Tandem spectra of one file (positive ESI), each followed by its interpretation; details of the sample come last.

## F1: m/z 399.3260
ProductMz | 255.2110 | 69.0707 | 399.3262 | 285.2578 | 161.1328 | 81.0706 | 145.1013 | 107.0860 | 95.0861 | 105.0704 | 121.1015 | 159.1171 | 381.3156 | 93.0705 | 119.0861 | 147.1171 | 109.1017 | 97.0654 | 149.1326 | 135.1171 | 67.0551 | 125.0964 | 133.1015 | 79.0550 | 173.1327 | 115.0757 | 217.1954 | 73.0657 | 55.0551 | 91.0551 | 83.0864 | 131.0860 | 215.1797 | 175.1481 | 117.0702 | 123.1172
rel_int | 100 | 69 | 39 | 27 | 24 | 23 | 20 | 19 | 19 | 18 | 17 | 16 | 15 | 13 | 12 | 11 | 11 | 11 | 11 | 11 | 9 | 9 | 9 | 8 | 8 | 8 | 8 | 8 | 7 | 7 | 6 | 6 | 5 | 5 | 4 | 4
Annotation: Ion C27H43O2+, likely [M+H]+ of C27H42O2; structure open. Class: Prenol lipids. Estimated probability 0.81. CE 27.5.
Ranked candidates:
CC1CCC2(OC1)OC1C=C3C4CCC5CCCCC5(C)C4CCC3(C)C1C2C as [M+H]+, p=0.30
Tigogenin, CC1CCC2(OC1)OC1CC3C4CCC5CC(O)CCC5(C)C4CCC3(C)C1C2C as [M+H-H2O]+, p=0.20
CC1C2C(CC3C4CC=C5CCCCC5(C)C4CCC32C)OC12CCC(C)(C)O2 as [M+H]+, p=0.03
something else, p=0.47

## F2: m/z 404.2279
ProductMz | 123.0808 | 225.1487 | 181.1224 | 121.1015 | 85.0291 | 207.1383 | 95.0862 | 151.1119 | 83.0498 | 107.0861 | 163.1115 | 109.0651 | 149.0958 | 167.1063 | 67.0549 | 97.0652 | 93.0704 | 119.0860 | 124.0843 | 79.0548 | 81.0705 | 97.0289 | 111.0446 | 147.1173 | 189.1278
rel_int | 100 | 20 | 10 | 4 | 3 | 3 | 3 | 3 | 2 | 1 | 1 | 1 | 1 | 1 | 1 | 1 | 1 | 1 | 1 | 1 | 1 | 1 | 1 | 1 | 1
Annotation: Ion C19H34NO8+, likely [M+NH4]+ of C19H30O8; structure open. Estimated probability 0.98. CE 27.5.
Ranked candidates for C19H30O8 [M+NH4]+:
CC1=CC(=O)CC(C)(C)C1C1OC1C(C)OC1OC(CO)C(O)C(O)C1O (in silico), p=0.07
CC(=O)CCC1=C(C)C(=O)C(OC2OC(CO)C(O)C(O)C2O)CC1(C)C, p=0.06
something else, p=0.87

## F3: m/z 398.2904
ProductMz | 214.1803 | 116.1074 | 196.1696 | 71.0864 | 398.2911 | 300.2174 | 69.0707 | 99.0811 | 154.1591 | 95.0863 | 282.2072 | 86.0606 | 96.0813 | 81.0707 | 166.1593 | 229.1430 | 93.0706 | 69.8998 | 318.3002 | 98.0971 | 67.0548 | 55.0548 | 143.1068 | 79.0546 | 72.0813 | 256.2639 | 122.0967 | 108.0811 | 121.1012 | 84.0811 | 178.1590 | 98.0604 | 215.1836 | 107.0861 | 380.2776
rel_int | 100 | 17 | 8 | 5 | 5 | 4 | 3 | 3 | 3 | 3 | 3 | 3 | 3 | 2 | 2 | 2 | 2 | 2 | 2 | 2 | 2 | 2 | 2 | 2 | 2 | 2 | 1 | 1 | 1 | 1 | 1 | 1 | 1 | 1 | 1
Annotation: Best ion formula, uncertain: C22H40NO5+. Estimated probability 0.79. CE 27.5.

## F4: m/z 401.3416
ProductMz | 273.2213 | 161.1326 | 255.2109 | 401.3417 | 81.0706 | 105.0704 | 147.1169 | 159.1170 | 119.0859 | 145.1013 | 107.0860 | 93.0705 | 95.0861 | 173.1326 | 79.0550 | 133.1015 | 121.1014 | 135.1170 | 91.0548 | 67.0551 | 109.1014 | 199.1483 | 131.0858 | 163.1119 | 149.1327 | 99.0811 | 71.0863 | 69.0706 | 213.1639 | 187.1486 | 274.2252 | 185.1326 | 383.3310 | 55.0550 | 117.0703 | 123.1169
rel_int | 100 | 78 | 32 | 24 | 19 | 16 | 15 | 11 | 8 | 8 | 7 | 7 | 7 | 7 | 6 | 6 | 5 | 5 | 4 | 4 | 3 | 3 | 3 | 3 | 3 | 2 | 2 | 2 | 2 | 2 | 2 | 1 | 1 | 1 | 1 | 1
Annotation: Composition C27H45O2+; not identified further. Class: Steroids and steroid derivatives. Estimated probability 1.00. CE 27.5.

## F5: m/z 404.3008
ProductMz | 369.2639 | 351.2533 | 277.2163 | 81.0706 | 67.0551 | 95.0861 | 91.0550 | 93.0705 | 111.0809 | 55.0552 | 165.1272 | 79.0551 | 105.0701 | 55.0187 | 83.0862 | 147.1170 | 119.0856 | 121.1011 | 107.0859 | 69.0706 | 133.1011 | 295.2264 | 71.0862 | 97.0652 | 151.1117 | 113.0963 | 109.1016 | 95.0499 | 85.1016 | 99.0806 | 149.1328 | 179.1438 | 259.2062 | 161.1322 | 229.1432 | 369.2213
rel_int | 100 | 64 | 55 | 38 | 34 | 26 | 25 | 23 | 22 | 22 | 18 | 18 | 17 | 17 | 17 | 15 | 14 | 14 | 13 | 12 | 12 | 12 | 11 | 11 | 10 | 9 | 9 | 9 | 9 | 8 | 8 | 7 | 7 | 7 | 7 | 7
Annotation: Ion C21H42NO6+, likely [M+NH4]+ of C21H38O6; structure open. Estimated probability 0.97. CE 27.5.

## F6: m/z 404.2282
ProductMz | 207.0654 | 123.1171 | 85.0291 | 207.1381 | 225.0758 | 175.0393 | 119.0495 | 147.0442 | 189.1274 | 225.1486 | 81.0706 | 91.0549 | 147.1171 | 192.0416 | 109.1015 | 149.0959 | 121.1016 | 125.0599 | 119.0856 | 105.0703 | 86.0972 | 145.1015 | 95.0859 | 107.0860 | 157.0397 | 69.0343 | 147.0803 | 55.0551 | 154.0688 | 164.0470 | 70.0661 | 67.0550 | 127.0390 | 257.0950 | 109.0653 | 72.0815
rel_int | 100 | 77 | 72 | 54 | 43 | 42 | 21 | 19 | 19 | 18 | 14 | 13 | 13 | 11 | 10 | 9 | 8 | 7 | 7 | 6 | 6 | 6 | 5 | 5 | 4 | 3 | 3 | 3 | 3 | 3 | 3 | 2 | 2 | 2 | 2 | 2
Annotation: Ion C19H34NO8+, likely [M+NH4]+ of C19H30O8; structure open. Estimated probability 0.99. CE 27.5.
Ranked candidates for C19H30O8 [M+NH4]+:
CC(=O)C=C(O)C1=C(C)CC(OC2OC(CO)C(O)C(O)C2O)CC1(C)C, p=0.20
something else, p=0.80

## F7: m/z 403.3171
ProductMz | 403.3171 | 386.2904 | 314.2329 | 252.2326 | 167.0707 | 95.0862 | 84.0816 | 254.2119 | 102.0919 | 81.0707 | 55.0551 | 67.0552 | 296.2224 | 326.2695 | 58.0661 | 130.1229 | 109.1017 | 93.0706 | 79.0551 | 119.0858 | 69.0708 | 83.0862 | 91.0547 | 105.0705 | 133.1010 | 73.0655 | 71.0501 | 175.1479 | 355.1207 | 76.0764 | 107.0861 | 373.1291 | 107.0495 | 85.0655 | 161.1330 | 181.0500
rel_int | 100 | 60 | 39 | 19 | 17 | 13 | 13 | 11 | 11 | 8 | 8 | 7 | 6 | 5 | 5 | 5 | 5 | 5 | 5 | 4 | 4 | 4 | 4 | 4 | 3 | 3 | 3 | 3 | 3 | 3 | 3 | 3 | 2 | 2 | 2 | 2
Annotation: Best ion formula, uncertain: C21H43N2O5+. Estimated probability 0.59. CE 27.5.

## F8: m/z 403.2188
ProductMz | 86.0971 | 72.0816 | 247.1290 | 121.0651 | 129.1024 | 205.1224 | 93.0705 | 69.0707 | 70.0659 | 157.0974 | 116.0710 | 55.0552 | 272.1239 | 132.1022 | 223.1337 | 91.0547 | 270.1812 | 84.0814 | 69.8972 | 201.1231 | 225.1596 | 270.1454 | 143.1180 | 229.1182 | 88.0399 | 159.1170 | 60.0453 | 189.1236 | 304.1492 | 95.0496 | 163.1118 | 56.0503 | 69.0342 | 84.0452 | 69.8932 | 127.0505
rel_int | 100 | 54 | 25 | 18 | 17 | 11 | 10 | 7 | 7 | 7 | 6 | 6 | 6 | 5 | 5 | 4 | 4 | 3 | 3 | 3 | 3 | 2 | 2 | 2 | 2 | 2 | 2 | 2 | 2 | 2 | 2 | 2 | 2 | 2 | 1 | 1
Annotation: Ion C17H31N4O7+, likely [M+H]+ of C17H30N4O7; structure open. Estimated probability 0.95. CE 27.5.

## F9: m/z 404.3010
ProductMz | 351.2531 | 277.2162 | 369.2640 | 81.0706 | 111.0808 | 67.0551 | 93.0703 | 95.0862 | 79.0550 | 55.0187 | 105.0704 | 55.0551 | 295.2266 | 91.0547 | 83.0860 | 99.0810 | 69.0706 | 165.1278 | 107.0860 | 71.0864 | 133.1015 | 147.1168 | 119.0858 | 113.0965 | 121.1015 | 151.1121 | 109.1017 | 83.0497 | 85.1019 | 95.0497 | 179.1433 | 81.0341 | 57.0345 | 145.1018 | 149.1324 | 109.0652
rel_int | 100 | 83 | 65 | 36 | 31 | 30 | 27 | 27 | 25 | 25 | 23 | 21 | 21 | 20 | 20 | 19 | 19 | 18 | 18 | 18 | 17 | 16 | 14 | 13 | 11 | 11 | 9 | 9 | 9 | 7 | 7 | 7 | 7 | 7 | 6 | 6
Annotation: Ion C21H42NO6+, likely [M+NH4]+ of C21H38O6; structure open. Estimated probability 0.95. CE 27.5.

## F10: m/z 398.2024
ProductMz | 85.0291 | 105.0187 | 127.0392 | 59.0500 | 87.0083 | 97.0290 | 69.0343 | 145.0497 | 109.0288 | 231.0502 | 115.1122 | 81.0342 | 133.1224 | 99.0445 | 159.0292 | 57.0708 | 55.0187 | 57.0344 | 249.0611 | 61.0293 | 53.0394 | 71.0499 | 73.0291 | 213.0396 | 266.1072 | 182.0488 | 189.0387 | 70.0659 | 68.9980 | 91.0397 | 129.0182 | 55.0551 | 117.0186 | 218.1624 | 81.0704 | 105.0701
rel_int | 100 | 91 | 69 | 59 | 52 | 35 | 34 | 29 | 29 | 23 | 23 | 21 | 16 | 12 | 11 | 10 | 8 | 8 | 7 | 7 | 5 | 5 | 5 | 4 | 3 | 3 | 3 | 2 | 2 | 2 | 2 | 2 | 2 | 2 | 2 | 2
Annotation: Ion C16H32NO10+, likely [M+NH4]+ of C16H28O10; structure open. Class: Fatty Acyls. Estimated probability 0.99. CE 27.5.

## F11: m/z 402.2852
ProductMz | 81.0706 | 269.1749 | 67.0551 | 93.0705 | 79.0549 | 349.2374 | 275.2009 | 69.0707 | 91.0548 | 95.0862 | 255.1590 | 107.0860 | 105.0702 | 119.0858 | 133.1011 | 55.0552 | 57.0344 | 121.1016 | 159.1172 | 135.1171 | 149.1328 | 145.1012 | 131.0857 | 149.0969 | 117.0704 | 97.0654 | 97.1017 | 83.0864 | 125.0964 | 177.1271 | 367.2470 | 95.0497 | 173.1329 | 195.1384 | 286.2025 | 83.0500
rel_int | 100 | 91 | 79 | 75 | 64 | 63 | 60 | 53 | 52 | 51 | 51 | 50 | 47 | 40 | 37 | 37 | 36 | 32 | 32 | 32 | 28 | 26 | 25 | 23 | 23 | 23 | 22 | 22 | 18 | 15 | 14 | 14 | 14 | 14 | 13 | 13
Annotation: Ion C21H40NO6+, likely [M+NH4]+ of C21H36O6; structure open. Estimated probability 1.00. CE 27.5.

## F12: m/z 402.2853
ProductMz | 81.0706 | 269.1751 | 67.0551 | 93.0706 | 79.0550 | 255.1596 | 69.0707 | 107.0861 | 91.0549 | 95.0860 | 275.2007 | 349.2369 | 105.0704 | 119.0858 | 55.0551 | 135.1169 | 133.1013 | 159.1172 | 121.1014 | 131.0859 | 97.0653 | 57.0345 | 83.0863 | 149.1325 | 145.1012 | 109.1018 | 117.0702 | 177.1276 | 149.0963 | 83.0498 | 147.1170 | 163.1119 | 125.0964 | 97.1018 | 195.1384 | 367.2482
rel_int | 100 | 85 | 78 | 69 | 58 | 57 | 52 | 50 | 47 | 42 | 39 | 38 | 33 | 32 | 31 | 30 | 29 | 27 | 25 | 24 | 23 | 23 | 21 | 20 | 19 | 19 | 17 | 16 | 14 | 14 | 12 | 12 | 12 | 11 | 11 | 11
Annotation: Ion C21H40NO6+, likely [M+NH4]+ of C21H36O6; structure open. Estimated probability 1.00. CE 27.5.

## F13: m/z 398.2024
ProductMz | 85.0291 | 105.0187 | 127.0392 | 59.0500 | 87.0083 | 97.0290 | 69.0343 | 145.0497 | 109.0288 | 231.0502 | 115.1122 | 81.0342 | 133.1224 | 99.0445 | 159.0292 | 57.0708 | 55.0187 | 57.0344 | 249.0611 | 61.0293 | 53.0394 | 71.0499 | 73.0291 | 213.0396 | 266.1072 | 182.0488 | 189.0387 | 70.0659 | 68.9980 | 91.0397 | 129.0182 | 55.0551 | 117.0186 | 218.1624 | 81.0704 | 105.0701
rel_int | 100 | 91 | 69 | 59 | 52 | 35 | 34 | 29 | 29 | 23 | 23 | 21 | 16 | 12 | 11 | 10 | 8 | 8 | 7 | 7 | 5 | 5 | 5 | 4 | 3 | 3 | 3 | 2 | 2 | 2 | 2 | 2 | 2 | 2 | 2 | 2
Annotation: Ion C16H32NO10+, likely [M+NH4]+ of C16H28O10; structure open. Class: Fatty Acyls. Estimated probability 0.99. CE 27.5.

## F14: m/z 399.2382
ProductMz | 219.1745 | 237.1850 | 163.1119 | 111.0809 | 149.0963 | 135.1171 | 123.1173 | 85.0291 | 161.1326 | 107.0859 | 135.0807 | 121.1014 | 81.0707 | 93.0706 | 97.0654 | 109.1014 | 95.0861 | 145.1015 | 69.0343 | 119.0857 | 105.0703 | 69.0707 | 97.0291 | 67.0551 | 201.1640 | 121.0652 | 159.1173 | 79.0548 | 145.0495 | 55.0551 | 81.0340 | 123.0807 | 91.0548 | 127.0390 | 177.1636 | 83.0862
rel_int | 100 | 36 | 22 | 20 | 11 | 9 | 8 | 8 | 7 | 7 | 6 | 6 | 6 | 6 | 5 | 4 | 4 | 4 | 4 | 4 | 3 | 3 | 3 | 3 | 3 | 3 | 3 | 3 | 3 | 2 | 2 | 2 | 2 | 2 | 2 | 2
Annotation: Ion C21H35O7+, likely [M+H]+ of C21H34O7; structure open. Class: Prenol lipids. Estimated probability 0.97. CE 27.5.

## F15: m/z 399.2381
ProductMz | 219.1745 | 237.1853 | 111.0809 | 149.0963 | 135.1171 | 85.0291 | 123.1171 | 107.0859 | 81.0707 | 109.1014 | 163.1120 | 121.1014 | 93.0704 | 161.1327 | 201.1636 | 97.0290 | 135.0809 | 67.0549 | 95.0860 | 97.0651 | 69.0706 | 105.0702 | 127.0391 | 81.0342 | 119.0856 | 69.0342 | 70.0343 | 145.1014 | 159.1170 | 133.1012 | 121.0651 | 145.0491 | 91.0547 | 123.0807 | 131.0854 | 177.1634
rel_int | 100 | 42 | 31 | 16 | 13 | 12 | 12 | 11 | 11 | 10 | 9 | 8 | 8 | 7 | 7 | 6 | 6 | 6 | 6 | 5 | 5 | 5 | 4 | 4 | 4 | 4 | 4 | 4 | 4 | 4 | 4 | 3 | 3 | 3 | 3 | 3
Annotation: Ion C21H35O7+, likely [M+H]+ of C21H34O7; structure open. Class: Prenol lipids. Estimated probability 0.97. CE 27.5.

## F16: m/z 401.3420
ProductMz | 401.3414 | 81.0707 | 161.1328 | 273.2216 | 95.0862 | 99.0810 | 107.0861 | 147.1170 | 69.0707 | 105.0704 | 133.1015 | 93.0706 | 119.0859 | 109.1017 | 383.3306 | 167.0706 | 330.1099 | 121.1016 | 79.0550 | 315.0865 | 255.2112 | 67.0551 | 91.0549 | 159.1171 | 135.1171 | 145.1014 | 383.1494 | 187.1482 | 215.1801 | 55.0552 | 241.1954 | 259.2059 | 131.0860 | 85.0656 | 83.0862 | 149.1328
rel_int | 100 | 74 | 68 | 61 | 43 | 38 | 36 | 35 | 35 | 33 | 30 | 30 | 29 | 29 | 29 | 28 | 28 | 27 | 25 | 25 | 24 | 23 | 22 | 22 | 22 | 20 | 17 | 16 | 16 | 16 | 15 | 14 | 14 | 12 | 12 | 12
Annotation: Composition C27H45O2+; not identified further. Class: Steroids and steroid derivatives. Estimated probability 1.00. CE 27.5.

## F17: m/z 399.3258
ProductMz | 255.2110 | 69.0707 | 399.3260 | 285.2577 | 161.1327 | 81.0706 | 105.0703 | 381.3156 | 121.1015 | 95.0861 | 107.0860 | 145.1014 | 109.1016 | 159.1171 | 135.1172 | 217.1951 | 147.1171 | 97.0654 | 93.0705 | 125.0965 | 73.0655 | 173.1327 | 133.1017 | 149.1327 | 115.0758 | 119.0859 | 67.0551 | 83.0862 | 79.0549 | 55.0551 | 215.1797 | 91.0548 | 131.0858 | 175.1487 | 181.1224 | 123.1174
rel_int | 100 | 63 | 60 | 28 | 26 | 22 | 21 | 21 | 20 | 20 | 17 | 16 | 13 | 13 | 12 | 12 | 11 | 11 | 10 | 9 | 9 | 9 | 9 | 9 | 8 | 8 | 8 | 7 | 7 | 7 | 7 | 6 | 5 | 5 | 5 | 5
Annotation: Ion C27H43O2+, likely [M+H]+ of C27H42O2; structure open. Class: Prenol lipids. Estimated probability 0.81. CE 27.5.
Ranked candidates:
CC1CCC2(OC1)OC1C=C3C4CCC5CCCCC5(C)C4CCC3(C)C1C2C as [M+H]+, p=0.30
Tigogenin, CC1CCC2(OC1)OC1CC3C4CCC5CC(O)CCC5(C)C4CCC3(C)C1C2C as [M+H-H2O]+, p=0.20
CC1C2C(CC3C4CC=C5CCCCC5(C)C4CCC32C)OC12CCC(C)(C)O2 as [M+H]+, p=0.03
something else, p=0.47

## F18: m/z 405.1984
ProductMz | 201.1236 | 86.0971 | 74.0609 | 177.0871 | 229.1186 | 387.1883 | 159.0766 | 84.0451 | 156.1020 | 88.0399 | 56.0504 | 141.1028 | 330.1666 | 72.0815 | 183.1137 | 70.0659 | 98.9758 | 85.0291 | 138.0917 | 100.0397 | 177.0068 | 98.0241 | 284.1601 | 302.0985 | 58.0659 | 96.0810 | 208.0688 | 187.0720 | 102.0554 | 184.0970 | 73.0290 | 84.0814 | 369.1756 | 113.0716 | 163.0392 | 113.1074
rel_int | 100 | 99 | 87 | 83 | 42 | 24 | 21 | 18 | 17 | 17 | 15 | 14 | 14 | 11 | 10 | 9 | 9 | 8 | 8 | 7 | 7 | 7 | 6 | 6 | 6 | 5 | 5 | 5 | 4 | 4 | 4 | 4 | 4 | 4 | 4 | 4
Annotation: Ion C16H29N4O8+, likely [M+H]+ of C16H28N4O8; structure open. Class: Polypeptides. Estimated probability 0.96. CE 27.5.

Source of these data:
Species named by the depositors: Solanum nigrum
MS platform: Q Exactive
Title: Reference metabolome of Solanum nigrum, several tissues, redundant spectra removed
